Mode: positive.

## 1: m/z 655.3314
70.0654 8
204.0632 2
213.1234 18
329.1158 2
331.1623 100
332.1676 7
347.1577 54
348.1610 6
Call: Not annotated. Retention 3.1 min.

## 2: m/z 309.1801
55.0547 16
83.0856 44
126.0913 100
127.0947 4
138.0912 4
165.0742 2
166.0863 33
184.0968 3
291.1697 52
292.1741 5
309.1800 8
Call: Ion C16H25N2O4+; neutral C16H24N2O4, RDBE 6; structure open. Retention 3.1 min.
Peak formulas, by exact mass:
  309.1800 C16H25N2O4+ (precursor)
  291.1697 C16H23N2O3+
  166.0863 C9H12NO2+
  138.0912 C8H12NO+
  126.0913 C7H12NO+
  83.0856 C6H11+
  55.0547 C4H7+

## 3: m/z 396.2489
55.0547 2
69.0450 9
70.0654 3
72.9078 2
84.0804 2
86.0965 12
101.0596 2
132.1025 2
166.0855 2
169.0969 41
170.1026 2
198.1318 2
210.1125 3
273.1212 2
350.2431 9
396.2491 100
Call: Ion C20H34N3O5+, likely [M+H]+ of C20H33N3O5; structure open. Likely class: Carboxylic acids and derivatives. (p = 0.71). Retention 3.0 min.
Peak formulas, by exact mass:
  396.2491 C20H34N3O5+ (precursor)
  350.2431 C19H32N3O3+
  210.1125 C11H16NO3+
  169.0969 C8H13N2O2+
  166.0855 C9H12NO2+
  132.1025 C6H14NO2+
  101.0596 C5H9O2+
  86.0965 C5H12N+
  84.0804 C5H10N+
  70.0654 C4H8N+
  69.0450 C3H5N2+
  55.0547 C4H7+

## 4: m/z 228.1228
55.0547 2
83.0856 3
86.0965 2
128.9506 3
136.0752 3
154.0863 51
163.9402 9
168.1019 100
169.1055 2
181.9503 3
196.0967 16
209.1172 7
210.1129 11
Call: Composition C11H18NO4+; not identified further. (p = 1.00). Retention 3.1 min.
Peak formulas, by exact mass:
  210.1129 C11H16NO3+
  196.0967 C10H14NO3+
  168.1019 C9H14NO2+
  154.0863 C8H12NO2+

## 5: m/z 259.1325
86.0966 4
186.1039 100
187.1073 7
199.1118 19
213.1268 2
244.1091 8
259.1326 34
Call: Composition C16H19O3+; not identified further. (p = 0.99). Retention 3.1 min.
Peak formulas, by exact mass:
  259.1326 C16H19O3+ (precursor)
  199.1118 C14H15O+
  186.1039 C13H14O+•

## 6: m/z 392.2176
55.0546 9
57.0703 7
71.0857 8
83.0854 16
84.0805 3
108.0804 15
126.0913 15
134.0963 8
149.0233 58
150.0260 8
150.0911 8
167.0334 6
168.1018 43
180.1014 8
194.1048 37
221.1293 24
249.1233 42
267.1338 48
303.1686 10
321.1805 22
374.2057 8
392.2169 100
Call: Best ion formula, uncertain: C20H30N3O5+. (p = 0.54). Retention 3.1 min.
Peak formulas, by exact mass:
  392.2169 C20H30N3O5+ (precursor)
  374.2057 C20H28N3O4+
  321.1805 C17H25N2O4+
  267.1338 C13H19N2O4+
  249.1233 C13H17N2O3+
  221.1293 C12H17N2O2+
  194.1048 C10H14N2O2+•
  180.1014 C10H14NO2+
  168.1018 C9H14NO2+
  167.0334 C8H7O4+
  150.0911 C9H12NO+
  149.0233 C8H5O3+
  134.0963 C9H12N+
  126.0913 C7H12NO+
  108.0804 C7H10N+
  84.0805 C5H10N+
  83.0854 C6H11+
  71.0857 C5H11+
  57.0703 C4H9+
  55.0546 C4H7+

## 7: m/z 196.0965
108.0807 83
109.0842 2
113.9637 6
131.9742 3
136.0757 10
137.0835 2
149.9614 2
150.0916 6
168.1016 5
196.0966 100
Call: Composition C10H14NO3+; not identified further. (p = 1.00). Retention 3.1 min.
Peak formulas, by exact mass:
  196.0966 C10H14NO3+ (precursor)
  168.1016 C9H14NO2+
  150.0916 C9H12NO+
  136.0757 C8H10NO+
  108.0807 C7H10N+

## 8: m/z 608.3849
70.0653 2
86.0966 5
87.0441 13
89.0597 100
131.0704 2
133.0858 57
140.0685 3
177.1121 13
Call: Best structure, with high confidence: HO-PEG13-OH, OCCOCCOCCOCCOCCOCCOCCOCCOCCOCCOCCOCCOCCO (C26H54O14, [M+NH4]+). (p = 0.97). Retention 3.0 min.
Peak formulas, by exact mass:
  177.1121 C8H17O4+ from *CCOCCOCCOCCO
  133.0858 C6H13O3+ from *CCOCCOCCO
  89.0597 C4H9O2+ from *CCOCCO
  87.0441 C4H7O2+
Candidates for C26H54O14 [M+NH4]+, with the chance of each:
  97% HO-PEG13-OH, OCCOCCOCCOCCOCCOCCOCCOCCOCCOCCOCCOCCOCCO
  3% something else

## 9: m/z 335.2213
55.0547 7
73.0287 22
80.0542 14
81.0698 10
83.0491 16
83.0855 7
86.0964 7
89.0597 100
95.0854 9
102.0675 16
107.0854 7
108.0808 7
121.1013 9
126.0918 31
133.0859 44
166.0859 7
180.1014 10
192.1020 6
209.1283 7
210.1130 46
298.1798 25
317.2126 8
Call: Ion C20H31O4+, likely [M+H]+ of C20H30O4; structure open. (p = 0.95). Retention 3.1 min.
Peak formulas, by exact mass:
  121.1013 C9H13+
  107.0854 C8H11+
  95.0854 C7H11+
  83.0855 C6H11+
  83.0491 C5H7O+
  81.0698 C6H9+
  73.0287 C3H5O2+
  55.0547 C4H7+
Candidates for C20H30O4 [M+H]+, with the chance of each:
  8% Prostaglandin J2, CCCCCC(O)C=CC1C(=O)C=CC1CC=CCCCC(=O)O
  6% CC1(C(=O)O)CCCC2(C)C3CCC4CC3(CCC12)CC4C(=O)O
  86% something else

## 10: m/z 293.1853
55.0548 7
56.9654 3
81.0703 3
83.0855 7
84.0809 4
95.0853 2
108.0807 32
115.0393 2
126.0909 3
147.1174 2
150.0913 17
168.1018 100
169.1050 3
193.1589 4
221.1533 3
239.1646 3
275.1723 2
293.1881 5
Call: Composition C16H25N2O3+; not identified further. (p = 0.98). Retention 3.1 min.
Peak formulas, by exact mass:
  293.1881 C16H25N2O3+ (precursor)
  168.1018 C9H14NO2+
  150.0913 C9H12NO+
  108.0807 C7H10N+
  84.0809 C5H10N+
  83.0855 C6H11+
  55.0548 C4H7+

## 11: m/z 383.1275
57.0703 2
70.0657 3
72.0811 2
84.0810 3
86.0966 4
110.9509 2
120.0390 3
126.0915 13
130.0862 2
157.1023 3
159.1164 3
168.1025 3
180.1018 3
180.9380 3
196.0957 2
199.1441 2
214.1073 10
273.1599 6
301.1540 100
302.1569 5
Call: Unassigned. Retention 3.1 min.

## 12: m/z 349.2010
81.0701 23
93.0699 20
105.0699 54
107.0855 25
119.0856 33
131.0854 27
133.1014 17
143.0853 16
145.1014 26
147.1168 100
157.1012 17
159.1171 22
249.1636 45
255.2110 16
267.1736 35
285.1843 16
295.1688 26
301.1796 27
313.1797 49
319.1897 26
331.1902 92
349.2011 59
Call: Ion C20H29O5+, likely [M+H]+ of C20H28O5; structure open. (p = 0.86). Retention 3.0 min.
Peak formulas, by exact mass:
  349.2011 C20H29O5+ (precursor)
  331.1902 C20H27O4+
  319.1897 C19H27O4+
  313.1797 C20H25O3+
  301.1796 C19H25O3+
  295.1688 C20H23O2+
  285.1843 C19H25O2+
  267.1736 C19H23O+
  249.1636 C19H21+
  159.1171 C12H15+
  157.1012 C12H13+
  147.1168 C11H15+
  145.1014 C11H13+
  143.0853 C11H11+
  133.1014 C10H13+
  131.0854 C10H11+
  119.0856 C9H11+
  107.0855 C8H11+
  105.0699 C8H9+
  93.0699 C7H9+
  81.0701 C6H9+

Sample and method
Sample origin: Rattus norvegicus
Mass spectrometer: maXis
Run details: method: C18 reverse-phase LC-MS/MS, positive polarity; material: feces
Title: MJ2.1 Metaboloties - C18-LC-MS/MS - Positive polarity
